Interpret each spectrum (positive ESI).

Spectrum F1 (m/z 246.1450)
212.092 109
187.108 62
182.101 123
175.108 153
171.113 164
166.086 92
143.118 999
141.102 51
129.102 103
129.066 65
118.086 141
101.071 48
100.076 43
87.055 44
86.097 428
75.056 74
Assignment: C10H20N3O4+; most likely C10H19N3O4 as [M+H]+. No structure assigned. Class: Carboxylic acids and derivatives. Confidence 0.97. Elutes at 31 s.
Annotated peaks: 187.108 = C8H15N2O3+ (loss of C2H5NO); 175.108 = C7H15N2O3+ (loss of C3H5NO); 171.113 = C8H15N2O2+ (loss of C2H5NO2); 166.086 = C9H12NO2+ (loss of CH8N2O2); 143.118 = C7H15N2O+; 141.102 = C7H13N2O+; 129.102 = C6H13N2O+; 129.066 = C5H9N2O2+; 118.086 = C5H12NO2+; 101.071 = C4H9N2O+; 100.076 = C5H10NO+; 87.055 = C3H7N2O+; 86.097 = C5H12N+; 75.056 = C2H7N2O+

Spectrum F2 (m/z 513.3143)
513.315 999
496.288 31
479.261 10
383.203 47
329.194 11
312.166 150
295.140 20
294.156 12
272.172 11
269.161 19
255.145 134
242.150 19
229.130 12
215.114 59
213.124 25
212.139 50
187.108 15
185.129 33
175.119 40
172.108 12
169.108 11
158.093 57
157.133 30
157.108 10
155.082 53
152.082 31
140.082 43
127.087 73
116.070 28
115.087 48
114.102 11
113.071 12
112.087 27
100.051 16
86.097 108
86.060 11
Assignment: C22H41N8O6+; most likely C22H40N8O6 as [M+H]+. No structure assigned. Class: Polypeptides. Confidence 0.99. Elutes at 32 s.
Annotated peaks: 513.315 = precursor; 496.288 = C22H38N7O6+ (loss of NH3); 383.203 = C16H27N6O5+; 329.194 = C13H25N6O4+; 312.166 = C13H22N5O4+; 295.140 = C13H19N4O4+; 294.156 = C13H20N5O3+; 272.172 = C11H22N5O3+; 269.161 = C12H21N4O3+; 255.145 = C11H19N4O3+; 242.150 = C11H20N3O3+; 229.130 = C9H17N4O3+; 215.114 = C8H15N4O3+; 213.124 = C10H17N2O3+; 212.139 = C10H18N3O2+; 187.108 = C8H15N2O3+; 185.129 = C9H17N2O2+; 175.119 = C6H15N4O2+; 172.108 = C7H14N3O2+; 169.108 = C7H13N4O+; 158.093 = C6H12N3O2+; 157.133 = C8H17N2O+; 157.108 = C6H13N4O+; 155.082 = C7H11N2O2+; 152.082 = C7H10N3O+; 140.082 = C6H10N3O+; 127.087 = C6H11N2O+; 116.070 = C5H10NO2+; 115.087 = C5H11N2O+; 114.102 = C5H12N3+; 113.071 = C5H9N2O+; 112.087 = C5H10N3+; 100.051 = C3H6N3O+; 86.097 = C5H12N+; 86.060 = C4H8NO+

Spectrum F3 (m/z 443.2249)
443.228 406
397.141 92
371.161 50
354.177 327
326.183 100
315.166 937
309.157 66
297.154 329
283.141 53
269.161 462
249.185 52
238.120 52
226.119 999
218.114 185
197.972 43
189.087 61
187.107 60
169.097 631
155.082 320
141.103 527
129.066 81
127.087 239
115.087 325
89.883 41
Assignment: C18H31N6O7+; most likely C18H30N6O7 as [M+H]+. No structure assigned. Class: Polypeptides. Confidence 0.98. Elutes at 33 s.
Structure candidates for C18H30N6O7 [M+H]+, most likely first: 0.18 CC(N)C(=O)NCC(=O)N1CCCC1C(=O)NC(C)C(=O)NCC(=O)NC(C)C(=O)O (in silico); 0.82 none of these
Annotated peaks: 443.228 = precursor; 354.177 = C15H24N5O5+ (loss of C3H7NO2); 326.183 = C14H24N5O4+; 315.166 = C13H23N4O5+; 283.141 = C12H19N4O4+; 269.161 = C12H21N4O3+; 226.119 = C10H16N3O3+; 218.114 = C8H16N3O4+; 189.087 = C7H13N2O4+; 187.107 = C8H15N2O3+; 169.097 = C8H13N2O2+; 155.082 = C7H11N2O2+; 141.103 = C7H13N2O+; 129.066 = C5H9N2O2+; 127.087 = C6H11N2O+; 115.087 = C5H11N2O+

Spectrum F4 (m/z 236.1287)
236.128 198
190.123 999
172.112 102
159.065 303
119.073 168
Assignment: C13H18NO3+; most likely C13H17NO3 as [M+H]+. No structure assigned. Class: Carboxylic acids and derivatives. Confidence 0.97. Elutes at 62 s.
Structure candidates for C13H17NO3 [M+H]+, most likely first: 0.19 CC(=O)C(C)NC(Cc1ccccc1)C(=O)O (in silico); 0.81 none of these
Annotated peaks: 236.128 = precursor; 190.123 = C12H16NO+ (loss of CH2O2); 172.112 = C12H14N+ (loss of CH2O2 + H2O); 119.073 = C8H9N+•

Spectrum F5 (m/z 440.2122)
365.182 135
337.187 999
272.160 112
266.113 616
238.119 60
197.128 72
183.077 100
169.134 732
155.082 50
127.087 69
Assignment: C19H30N5O7+; most likely C19H29N5O7 as [M+H]+. No structure assigned. Class: Polypeptides. Confidence 0.97. Elutes at 93 s.
Structure candidates for C19H29N5O7 [M+H]+, most likely first: 0.22 CC(C)C(NC(=O)C1CCCN1C(=O)CNC(=O)C1CCC(=O)N1)C(=O)NCC(=O)O (in silico); 0.78 none of these
Annotated peaks: 365.182 = C17H25N4O5+ (loss of C2H5NO2); 337.187 = C16H25N4O4+; 272.160 = C12H22N3O4+; 266.113 = C12H16N3O4+; 238.119 = C11H16N3O3+; 197.128 = C10H17N2O2+; 183.077 = C8H11N2O3+; 169.134 = C9H17N2O+; 155.082 = C7H11N2O2+; 127.087 = C6H11N2O+

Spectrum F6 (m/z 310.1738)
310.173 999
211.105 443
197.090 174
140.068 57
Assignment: C13H25N3NaO4+; most likely C13H25N3O4 as [M+Na]+. No structure assigned. Confidence 0.96. Elutes at 109 s.
Structure candidates for C13H25N3O4 [M+Na]+, most likely first: 0.15 Ile-Gly-Val, CCC(C)C(N)C(=O)NCC(=O)NC(C(=O)O)C(C)C; 0.85 none of these
Annotated peaks: 310.173 = precursor; 211.105 = C8H16N2NaO3+ (loss of C5H9NO); 197.090 = C7H14N2NaO3+; 140.068 = C5H11NNaO2+

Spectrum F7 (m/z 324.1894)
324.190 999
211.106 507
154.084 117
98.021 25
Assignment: C14H27N3NaO4+; most likely C14H27N3O4 as [M+Na]+. No structure assigned. Confidence 0.94. Elutes at 134 s.
Annotated peaks: 324.190 = precursor; 211.106 = C8H16N2NaO3+; 154.084 = C6H13NNaO2+; 98.021 = C2H5NNaO2+

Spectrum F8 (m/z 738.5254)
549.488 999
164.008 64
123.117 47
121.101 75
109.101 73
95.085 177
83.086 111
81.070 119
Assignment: Level 3: PG 32:1 | C38H73O10P | [M+NH4]+. Elutes at 321 s.
Annotated peaks: 549.488 = C35H65O4+; 123.117 = C9H15+; 121.101 = C9H13+; 109.101 = C8H13+; 95.085 = C7H11+; 83.086 = C6H11+; 81.070 = C6H9+

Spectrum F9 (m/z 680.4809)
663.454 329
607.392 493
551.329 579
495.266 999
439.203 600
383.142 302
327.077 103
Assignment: [M+NH4]+ of C42H63O4P: Tris(2,4-di-tert-butylphenyl)phosphate, CC(C)(C)c1ccc(OP(=O)(Oc2ccc(C(C)(C)C)cc2C(C)(C)C)Oc2ccc(C(C)(C)C)cc2C(C)(C)C)c(C(C)(C)C)c1, or an isomer much like it. Class: Organic phosphoric acids and derivatives. Confidence 0.91. Elutes at 333 s.
Structure candidates for C42H63O4P [M+NH4]+, most likely first: 0.42 Tris(2,4-di-tert-butylphenyl)phosphate, CC(C)(C)c1ccc(OP(=O)(Oc2ccc(C(C)(C)C)cc2C(C)(C)C)Oc2ccc(C(C)(C)C)cc2C(C)(C)C)c(C(C)(C)C)c1; 0.58 none of these
Annotated peaks: 663.454 = C42H64O4P+ (loss of NH3); 607.392 = C38H56O4P+ (loss of C4H11N); 551.329 = C34H48O4P+; 495.266 = C30H40O4P+; 439.203 = C26H32O4P+; 383.142 = C22H24O4P+

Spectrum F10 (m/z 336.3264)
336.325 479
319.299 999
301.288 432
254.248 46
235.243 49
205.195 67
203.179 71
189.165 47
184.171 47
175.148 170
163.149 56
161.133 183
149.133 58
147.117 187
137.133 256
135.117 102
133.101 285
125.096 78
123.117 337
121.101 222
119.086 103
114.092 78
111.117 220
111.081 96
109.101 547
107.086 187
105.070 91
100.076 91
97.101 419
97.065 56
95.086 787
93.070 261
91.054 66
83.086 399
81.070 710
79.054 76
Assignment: Ion formula C22H42NO+; adduct and structure open. Confidence 0.99. Elutes at 343 s.
Annotated peaks: 336.325 = precursor; 319.299 = C22H39O+ (loss of NH3); 254.248 = C16H32NO+ (loss of C6H10); 235.243 = C17H31+; 205.195 = C15H25+; 175.148 = C13H19+; 163.149 = C12H19+; 161.133 = C12H17+; 149.133 = C11H17+; 147.117 = C11H15+; 137.133 = C10H17+; 135.117 = C10H15+; 133.101 = C10H13+; 125.096 = C8H13O+; 123.117 = C9H15+; 121.101 = C9H13+; 119.086 = C9H11+; 114.092 = C6H12NO+; 111.117 = C8H15+; 111.081 = C7H11O+; 109.101 = C8H13+; 107.086 = C8H11+; 105.070 = C8H9+; 100.076 = C5H10NO+; 97.101 = C7H13+; 97.065 = C6H9O+; 95.086 = C7H11+; 93.070 = C7H9+; 91.054 = C7H7+; 83.086 = C6H11+; 81.070 = C6H9+; 79.054 = C6H7+

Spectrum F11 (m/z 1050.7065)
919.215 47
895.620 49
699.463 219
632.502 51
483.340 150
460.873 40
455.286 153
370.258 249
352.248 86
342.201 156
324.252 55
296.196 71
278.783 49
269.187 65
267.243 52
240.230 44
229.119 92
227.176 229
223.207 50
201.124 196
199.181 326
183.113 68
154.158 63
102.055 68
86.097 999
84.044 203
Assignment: C54H96N7O13+; most likely C54H95N7O13 as [M+H]+. No structure assigned. Class: Peptidomimetics. Confidence 0.95. Elutes at 348 s.
Structure candidates for C54H95N7O13 [M+H]+, most likely first: 0.19 CC(C)CCCCCCCCCC1CC(=O)NC(CCC(=O)O)C(=O)NC(CC(C)C)C(=O)NC(CC(C)C)C(=O)NC(CC(C)C)C(=O)NC(CC(=O)O)C(=O)NC(CC(C)C)C(=O)NC(CC(C)C)C(=O)O1 (in silico); 0.03 [Ile4,7]Surfactin, CCCCCCCCCCCCC1CC(=O)NC(CCC(=O)O)C(=O)NC(CC(C)C)C(=O)NC(CC(C)C)C(=O)NC(C(C)CC)C(=O)NC(CC(=O)O)C(=O)NC(CC(C)C)C(=O)NC(C(C)CC)C(=O)O1; 0.78 none of these
Annotated peaks: 370.258 = C20H36NO5+; 352.248 = C20H34NO4+; 296.196 = C15H26N3O3+; 269.187 = C14H25N2O3+; 267.243 = C16H31N2O+; 227.176 = C12H23N2O2+; 223.207 = C15H27O+; 201.124 = C9H17N2O3+; 199.181 = C11H23N2O+; 183.113 = C9H15N2O2+; 102.055 = C4H8NO2+; 86.097 = C5H12N+; 84.044 = C4H6NO+

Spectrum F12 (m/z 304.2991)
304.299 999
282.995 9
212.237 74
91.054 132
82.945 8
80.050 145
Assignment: Ion formula C21H38N+; adduct and structure open. Class: Benzene and substituted derivatives. Confidence 0.92. Elutes at 459 s.
Annotated peaks: 304.299 = precursor; 212.237 = C14H30N+ (loss of C7H8); 91.054 = C7H7+; 80.050 = C5H6N+

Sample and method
Organisms in the study include: Pseudomonas, Bacillus
MS platform: Q Exactive
Preparation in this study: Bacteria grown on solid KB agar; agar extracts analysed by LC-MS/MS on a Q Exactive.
Time: 24 h
Title: Pseud Bac interaction
